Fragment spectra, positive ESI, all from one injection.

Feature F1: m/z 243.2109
243.2111; 1.00 (precursor) | 105.0704; 0.83 (C8H9+) | 81.0708; 0.78 (C6H9+) | 93.0705; 0.73 (C7H9+) | 91.0549; 0.72 (C7H7+) | 95.0862; 0.68 (C7H11+) | 67.0551; 0.63 (C5H7+) | 57.9357; 0.59 | 79.0551; 0.55 (C6H7+) | 114.9566; 0.36 | 107.0861; 0.36 (C8H11+) | 55.0552; 0.34 (C4H7+) | 119.0860; 0.33 (C9H11+) | 73.9305; 0.30 | 132.9671; 0.28 | 145.1014; 0.27 (C11H13+ loss of C7H14) | 149.1330; 0.25 (C11H17+ loss of C7H10) | 147.1171; 0.25 (C11H15+ loss of C7H12) | 135.1172; 0.25 (C10H15+) | 131.0862; 0.24 (C10H11+) | 133.1013; 0.24 (C10H13+) | 187.1485; 0.21 (C14H19+ loss of C4H8) | 121.1018; 0.13 (C9H13+) | 178.9600; 0.13 | 109.1016; 0.11 (C8H13+) | 201.1644; 0.09 (C15H21+ loss of C3H6) | 161.1324; 0.08 (C12H17+ loss of C6H10) | 95.0497; 0.08
Result: Ion formula C18H27+; adduct and structure open. RT = 5.3 min Energy setting: 60.

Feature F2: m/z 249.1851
79.0551; 1.00 (C6H7+) | 91.0549; 0.88 (C7H7+) | 67.0551; 0.81 (C5H7+) | 93.0705; 0.73 (C7H9+) | 81.0706; 0.59 (C6H9+) | 123.0442; 0.51 (C7H7O2+) | 121.1013; 0.46 (C9H13+) | 95.0499; 0.40 (C6H7O+) | 95.0862; 0.39 (C7H11+) | 55.0552; 0.36 (C4H7+) | 107.0860; 0.34 (C8H11+) | 249.1851; 0.28 (precursor) | 119.0858; 0.28 (C9H11+) | 105.0703; 0.22 (C8H9+) | 203.8819; 0.21 | 69.0708; 0.13 (C5H9+) | 135.1167; 0.11 (C10H15+) | 53.0395; 0.11 (C4H5+) | 137.0965; 0.10 (C9H13O+) | 67.9356; 0.09 | 55.0189; 0.09 (C3H3O+) | 83.0863; 0.08 (C6H11+) | 111.0811; 0.07 (C7H11O+) | 109.1018; 0.07 (C8H13+) | 133.1016; 0.06 (C10H13+) | 236.2752; 0.06 | 131.0857; 0.06 (C10H11+) | 140.8147; 0.06
Result: Ion formula C16H25O2+; adduct and structure open. RT = 5.5 min Energy setting: 60.

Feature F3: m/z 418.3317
418.3316; 1.00 (precursor) | 104.1076; 0.21 (C5H14NO+) | 60.0817; 0.19 (C3H10N+) | 69.0707; 0.17 (C5H9+) | 58.0661; 0.07 (C3H8N+) | 55.0551; 0.07 (C4H7+) | 102.0919; 0.07 (C5H12NO+) | 93.0704; 0.06 (C7H9+) | 105.0705; 0.06 (C8H9+) | 91.0549; 0.06 (C7H7+) | 99.0445; 0.05 (C5H7O2+) | 67.0550; 0.05 (C5H7+) | 95.0861; 0.04 (C7H11+) | 83.0861; 0.03 (C6H11+) | 107.0856; 0.02 (C8H11+) | 81.0705; 0.02 (C6H9+) | 119.0859; 0.02 (C9H11+) | 55.0188; 0.02 (C3H3O+) | 79.0551; 0.02 (C6H7+) | 59.0739; 0.02 | 133.1015; 0.02 (C10H13+) | 121.1017; 0.01 (C9H13+) | 269.9084; 0.01 | 57.0707; 0.01 (C4H9+) | 95.0495; 0.01 (C6H7O+) | 131.0857; 0.01 (C10H11+) | 393.9777; 0.01 | 344.9690; 0.01
Result: Ion formula C26H44NO3+; adduct and structure open. RT = 6.0 min Energy setting: 60.

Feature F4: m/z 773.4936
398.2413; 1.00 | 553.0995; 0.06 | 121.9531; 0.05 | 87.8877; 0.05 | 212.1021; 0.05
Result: No annotation. RT = 6.1 min Energy setting: 60.

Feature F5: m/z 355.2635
105.0704; 1.00 (C8H9+) | 91.0549; 0.94 (C7H7+) | 67.0551; 0.66 (C5H7+) | 159.1170; 0.57 (C12H15+) | 81.0707; 0.55 (C6H9+) | 79.0550; 0.53 (C6H7+) | 93.0705; 0.47 (C7H9+) | 107.0861; 0.45 (C8H11+) | 355.2625; 0.45 (precursor) | 131.0858; 0.40 (C10H11+) | 119.0858; 0.40 (C9H11+) | 55.0552; 0.38 (C4H7+) | 117.0704; 0.36 (C9H9+) | 95.0861; 0.34 (C7H11+) | 133.1015; 0.29 (C10H13+) | 145.1014; 0.28 (C11H13+) | 129.0704; 0.21 (C10H9+) | 157.1013; 0.21 (C12H13+) | 147.1165; 0.20 | 173.1324; 0.19 | 143.0858; 0.18 (C11H11+) | 95.0499; 0.18 (C6H7O+) | 121.1016; 0.16 (C9H13+) | 213.1638; 0.14 | 161.1325; 0.13 (C12H17+) | 171.1173; 0.13 (C13H15+) | 199.1481; 0.12 | 115.0549; 0.12 (C9H7+)
Result: Ion formula C24H35O2+; adduct and structure open. Class: Steroids and steroid derivatives. RT = 5.6 min Energy setting: 60.

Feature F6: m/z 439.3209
105.0704; 1.00 (C8H9+) | 119.0859; 0.88 (C9H11+) | 91.0549; 0.77 (C7H7+) | 81.0706; 0.69 (C6H9+) | 93.0706; 0.57 (C7H9+) | 159.1170; 0.54 (C12H15+) | 79.0548; 0.53 (C6H7+) | 145.1014; 0.48 (C11H13+) | 95.0861; 0.46 (C7H11+) | 67.0551; 0.40 (C5H7+) | 107.0860; 0.38 (C8H11+) | 55.0552; 0.34 (C4H7+) | 97.0656; 0.32 (C6H9O+) | 157.1011; 0.32 (C12H13+) | 133.1017; 0.32 (C10H13+) | 142.0776; 0.31 (C11H10+•) | 121.1015; 0.31 (C9H13+) | 143.0855; 0.30 (C11H11+) | 131.0856; 0.29 (C10H11+) | 156.0934; 0.29 (C12H12+•) | 185.1325; 0.28 | 109.1017; 0.25 (C8H13+) | 129.0701; 0.24 (C10H9+) | 187.1479; 0.23 | 161.1329; 0.22 (C12H17+) | 128.0623; 0.21 (C10H8+•) | 171.1172; 0.20 (C13H15+) | 155.0858; 0.18 (C12H11+)
Result: Ion formula C29H43O3+; adduct and structure open. RT = 5.9 min Energy setting: 60.

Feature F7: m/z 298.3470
298.3472; 1.00 (precursor) | 57.0708; 0.27 (C4H9+) | 186.2219; 0.19 (C12H28N+) | 71.0864; 0.10 (C5H11+) | 102.1283; 0.04 (C6H16N+) | 85.1020; 0.02 (C6H13+)
Result: Ion formula C20H44N+; adduct and structure open. Class: Organonitrogen compounds. RT = 6.0 min Energy setting: 60.

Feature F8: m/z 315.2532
67.0551; 1.00 (C5H7+) | 81.0707; 0.89 (C6H9+) | 95.0862; 0.75 (C7H11+) | 55.0552; 0.51 (C4H7+) | 79.0551; 0.48 (C6H7+) | 93.0704; 0.39 (C7H9+) | 69.0707; 0.33 (C5H9+) | 91.0552; 0.28 (C7H7+) | 279.2327; 0.23 (C18H31O2+ loss of 2 H2O) | 109.1017; 0.23 (C8H13+) | 105.0704; 0.16 (C8H9+) | 107.0860; 0.15 (C8H11+) | 123.1172; 0.13 (C9H15+) | 261.2221; 0.12 (C18H29O+ loss of 3 H2O) | 71.0501; 0.08 (C4H7O+) | 119.0857; 0.07 (C9H11+) | 95.0498; 0.07 (C6H7O+) | 83.0862; 0.06 (C6H11+) | 121.1018; 0.06 (C9H13+) | 184.0758; 0.06 | 85.0655; 0.05 (C5H9O+) | 147.1170; 0.05 (C11H15+) | 55.0188; 0.05 (C3H3O+) | 57.0709; 0.05 (C4H9+) | 135.1171; 0.05 (C10H15+) | 57.0342; 0.04 (C3H5O+) | 187.1484; 0.04 | 209.1533; 0.04
Result: Ion C18H35O4+, likely [M+H]+ of C18H34O4; structure open. Class: Fatty Acyls. RT = 5.7 min Energy setting: 60.

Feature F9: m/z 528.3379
87.0448; 1.00 (C4H7O2+) | 59.0501; 0.75 (C3H7O+) | 73.0293; 0.58 (C3H5O2+) | 89.0603; 0.10 (C4H9O2+) | 144.0808; 0.07 | 57.0344; 0.06 (C3H5O+)
Result: Ion C24H50NO11+, likely [M+NH4]+ of C24H46O11; structure open. RT = 6.1 min Energy setting: 60.

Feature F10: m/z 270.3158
270.3158; 1.00 (precursor) | 186.2220; 0.15 (C12H28N+ loss of C6H12) | 57.0708; 0.10 (C4H9+) | 102.1284; 0.06 (C6H16N+) | 85.1020; 0.03 (C6H13+) | 184.2066; 0.02 (C12H26N+ loss of C6H14) | 53.0032; 0.01 | 55.0552; 0.01 (C4H7+)
Result: Ion formula C18H40N+; adduct and structure open. Class: Organonitrogen compounds. RT = 6.2 min Energy setting: 60.

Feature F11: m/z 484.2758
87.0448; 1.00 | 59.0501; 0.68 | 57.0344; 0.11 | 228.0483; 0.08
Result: Not annotated. RT = 5.8 min Energy setting: 60.

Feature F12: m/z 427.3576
105.0704; 1.00 (C8H9+) | 95.0860; 0.95 (C7H11+) | 91.0551; 0.91 (C7H7+) | 67.0551; 0.89 (C5H7+) | 55.0551; 0.47 (C4H7+) | 81.0707; 0.44 (C6H9+) | 93.0704; 0.42 (C7H9+) | 107.0861; 0.37 (C8H11+) | 133.1014; 0.32 (C10H13+) | 145.1023; 0.31 (C11H13+) | 119.0861; 0.30 (C9H11+) | 121.1015; 0.29 (C9H13+) | 63.0384; 0.22 | 69.0707; 0.22 (C5H9+) | 115.0547; 0.21 (C9H7+) | 79.0553; 0.21 (C6H7+) | 107.1281; 0.21 | 53.0397; 0.20 (C4H5+) | 114.0671; 0.20 | 66.0721; 0.20
Result: Ion formula C29H47O2+; adduct and structure open. RT = 5.5 min Energy setting: 60.

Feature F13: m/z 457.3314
119.0858; 1.00 (C9H11+) | 105.0704; 1.00 (C8H9+) | 91.0549; 0.88 (C7H7+) | 93.0705; 0.64 (C7H9+) | 81.0707; 0.60 (C6H9+) | 95.0861; 0.55 (C7H11+) | 67.0551; 0.54 (C5H7+) | 107.0860; 0.49 (C8H11+) | 79.0550; 0.48 (C6H7+) | 133.1012; 0.46 (C10H13+) | 145.1015; 0.46 (C11H13+) | 55.0552; 0.34 (C4H7+) | 131.0858; 0.32 (C10H11+) | 121.1015; 0.32 (C9H13+) | 143.0854; 0.31 (C11H11+) | 157.1013; 0.31 (C12H13+) | 187.1484; 0.27 (C14H19+) | 159.1169; 0.27 (C12H15+) | 117.0703; 0.26 (C9H9+) | 109.1016; 0.24 (C8H13+) | 185.1327; 0.24 (C14H17+) | 173.1323; 0.21 | 69.0707; 0.21 (C5H9+) | 175.1483; 0.19 (C13H19+) | 142.0777; 0.19 (C11H10+•) | 171.1170; 0.18 (C13H15+) | 129.0701; 0.18 (C10H9+) | 156.0934; 0.17 (C12H12+•)
Result: Ion formula C29H45O4+; adduct and structure open. RT = 5.9 min Energy setting: 60.

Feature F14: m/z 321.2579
321.2587; 1.00 (precursor) | 105.0704; 0.60 (C8H9+) | 81.0706; 0.56 (C6H9+) | 79.0552; 0.44 (C6H7+) | 91.0550; 0.42 (C7H7+) | 129.0701; 0.26 (C10H9+) | 159.1169; 0.25 (C12H15+) | 155.0855; 0.24 (C12H11+) | 67.0551; 0.24 (C5H7+) | 55.0553; 0.22 (C4H7+) | 107.0860; 0.21 (C8H11+) | 265.1943; 0.20 | 131.0854; 0.20 (C10H11+) | 143.0857; 0.19 (C11H11+) | 133.1015; 0.17 (C10H13+) | 145.1014; 0.16 (C11H13+) | 93.0703; 0.16 (C7H9+) | 169.1021; 0.14 (C13H13+) | 119.0858; 0.14 (C9H11+) | 211.1469; 0.14 | 157.1009; 0.13 | 117.0702; 0.13 (C9H9+) | 86.0670; 0.11 | 141.0238; 0.11 | 154.8459; 0.10
Result: Ion formula C24H33+; adduct and structure open. Another ion of the same compound would help confirm this. RT = 5.4 min Energy setting: 60.

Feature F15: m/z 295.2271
67.0552; 1.00 (C5H7+) | 81.0707; 0.65 (C6H9+) | 95.0861; 0.40 (C7H11+) | 79.0550; 0.29 (C6H7+) | 55.0553; 0.21 (C4H7+) | 91.0549; 0.18 (C7H7+) | 93.0706; 0.16 (C7H9+) | 105.0704; 0.12 (C8H9+) | 69.0708; 0.12 (C5H9+) | 109.1017; 0.11 (C8H13+) | 95.0497; 0.10 (C6H7O+) | 133.0650; 0.09 (C9H9O+) | 83.0498; 0.08 (C5H7O+) | 65.0397; 0.04 (C5H5+)
Result: Ion formula C18H31O3+; adduct and structure open. RT = 6.2 min Energy setting: 60.

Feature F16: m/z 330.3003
330.3004; 1.00 (precursor) | 73.0293; 0.93 (C3H5O2+) | 70.0660; 0.41 (C4H8N+) | 57.0708; 0.33 (C4H9+) | 284.2946; 0.25 | 88.0764; 0.22 (C4H10NO+) | 258.2790; 0.19 | 98.9846; 0.08 | 102.0916; 0.07 (C5H12NO+) | 284.2583; 0.06 | 91.0549; 0.05 (C7H7+) | 79.0547; 0.05 (C6H7+) | 71.0864; 0.05 (C5H11+) | 207.1635; 0.04 | 124.0773; 0.04 (C7H10NO+) | 81.0704; 0.04 (C6H9+)
Result: Ion formula C19H40NO3+; adduct and structure open. RT = 5.5 min Energy setting: 60.

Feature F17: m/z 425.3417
105.0704; 1.00 (C8H9+) | 119.0859; 0.76 (C9H11+) | 81.0707; 0.68 (C6H9+) | 91.0550; 0.67 (C7H7+) | 95.0862; 0.63 (C7H11+) | 93.0705; 0.52 (C7H9+) | 67.0551; 0.51 (C5H7+) | 107.0862; 0.50 (C8H11+) | 159.1171; 0.46 (C12H15+) | 79.0551; 0.44 (C6H7+) | 145.1017; 0.40 (C11H13+) | 131.0856; 0.37 (C10H11+) | 55.0552; 0.34 (C4H7+) | 133.1013; 0.33 (C10H13+) | 121.1015; 0.31 (C9H13+) | 109.1014; 0.30 (C8H13+) | 161.1328; 0.28 (C12H17+) | 97.0655; 0.27 (C6H9O+) | 147.1170; 0.25 (C11H15+) | 129.0702; 0.24 (C10H9+) | 143.0856; 0.22 (C11H11+) | 95.0500; 0.20 (C6H7O+) | 175.1484; 0.20 (C13H19+) | 173.1329; 0.19 (C13H17+) | 69.0708; 0.18 (C5H9+) | 157.1017; 0.17 (C12H13+) | 135.1172; 0.10 (C10H15+) | 117.0703; 0.10 (C9H9+)
Result: Ion formula C29H45O2+; adduct and structure open. RT = 5.8 min Energy setting: 60.

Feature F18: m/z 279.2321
67.0551; 1.00 (C5H7+) | 81.0706; 0.79 (C6H9+) | 95.0862; 0.53 (C7H11+) | 149.0235; 0.49 | 79.0550; 0.43 (C6H7+) | 55.0552; 0.35 (C4H7+) | 93.0706; 0.26 (C7H9+) | 91.0549; 0.25 (C7H7+) | 69.0707; 0.21 (C5H9+) | 65.0394; 0.17 (C5H5+) | 109.1016; 0.17 (C8H13+) | 121.1018; 0.11 (C9H13+) | 105.0704; 0.10 (C8H9+) | 107.0860; 0.10 (C8H11+) | 95.0498; 0.09 (C6H7O+) | 121.0289; 0.08 | 53.0395; 0.08 (C4H5+) | 279.2319; 0.08 (precursor) | 119.0857; 0.07 (C9H11+) | 131.0855; 0.07 (C10H11+) | 57.0707; 0.06 (C4H9+) | 261.2216; 0.06 | 83.0862; 0.06 (C6H11+) | 135.1169; 0.06 (C10H15+) | 97.0654; 0.05 (C6H9O+) | 161.1326; 0.05 (C12H17+) | 147.1169; 0.05 (C11H15+) | 133.1011; 0.05 (C10H13+)
Result: Ion formula C18H31O2+; adduct and structure open. Class: Fatty Acyls. RT = 5.7 min Energy setting: 60.

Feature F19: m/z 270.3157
270.3158; 1.00 (precursor) | 57.0708; 0.11 (C4H9+) | 186.2220; 0.10 (C12H28N+ loss of C6H12) | 102.1284; 0.02 (C6H16N+) | 55.0552; 0.02 (C4H7+) | 85.1020; 0.02 (C6H13+) | 53.0031; 0.01
Result: Ion formula C18H40N+; adduct and structure open. Class: Organonitrogen compounds. RT = 5.5 min Energy setting: 60.

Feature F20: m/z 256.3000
256.3001; 1.00 (precursor) | 60.0817; 0.59 (C3H10N+) | 57.0708; 0.18 (C4H9+) | 58.0660; 0.03 (C3H8N+) | 71.0864; 0.03 (C5H11+) | 55.9353; 0.02
Result: Trimethyltetradecylammonium, CCCCCCCCCCCCCC[N+](C)(C)C or a close isomer (C17H38N, [M]+). Class: Organonitrogen compounds. RT = 5.9 min Energy setting: 60.
Possible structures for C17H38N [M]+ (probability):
Trimethyltetradecylammonium, CCCCCCCCCCCCCC[N+](C)(C)C 0.94
none of these 0.06

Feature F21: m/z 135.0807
91.0549; 1.00 (C7H7+ loss of C2H4O) | 107.0861; 0.91 (C8H11+ loss of CO) | 105.0704; 0.31 (C8H9+ loss of CH2O) | 109.0653; 0.20 (C7H9O+ loss of C2H2) | 65.0395; 0.18 (C5H5+ loss of C4H6O) | 79.0550; 0.12 (C6H7+ loss of C3H4O) | 135.0807; 0.07 (precursor) | 119.0609; 0.06 | 71.0300; 0.05
Result: Ion formula C9H11O+; adduct and structure open. Class: Benzene and substituted derivatives. RT = 5.6 min Energy setting: 60.

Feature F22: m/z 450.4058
100.0763; 1.00 (C5H10NO+) | 450.4068; 0.48 (precursor) | 72.0817; 0.19 (C4H10N+) | 72.0452; 0.14 (C3H6NO+) | 81.0706; 0.14 (C6H9+) | 67.0551; 0.13 (C5H7+) | 55.0552; 0.12 (C4H7+) | 58.0660; 0.11 (C3H8N+) | 334.3104; 0.08 | 84.0813; 0.08 (C5H10N+) | 79.0549; 0.05 (C6H7+) | 320.2947; 0.04
Result: Ion C27H52N3O2+, likely [M+H]+ of C27H51N3O2; structure open. RT = 5.6 min Energy setting: 60.
Possible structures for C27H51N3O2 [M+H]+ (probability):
CCCCCC=CCC=CCCCCCCCC(=O)NCCCCNCCCNC(C)=O (in silico) 0.17
none of these 0.83

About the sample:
Organism: Rattus norvegicus
MS platform: Thermo Q Exactive Orbitrap
Material: feces
Treatment: normal saline (control)
Health: healthy control
This injection: duration: 2 weeks; sample source: normal saline; chromatography: Reversed phase; ACQUITY UPLC HSS T3 (100 x 2.1mm, 1.8um)
Project: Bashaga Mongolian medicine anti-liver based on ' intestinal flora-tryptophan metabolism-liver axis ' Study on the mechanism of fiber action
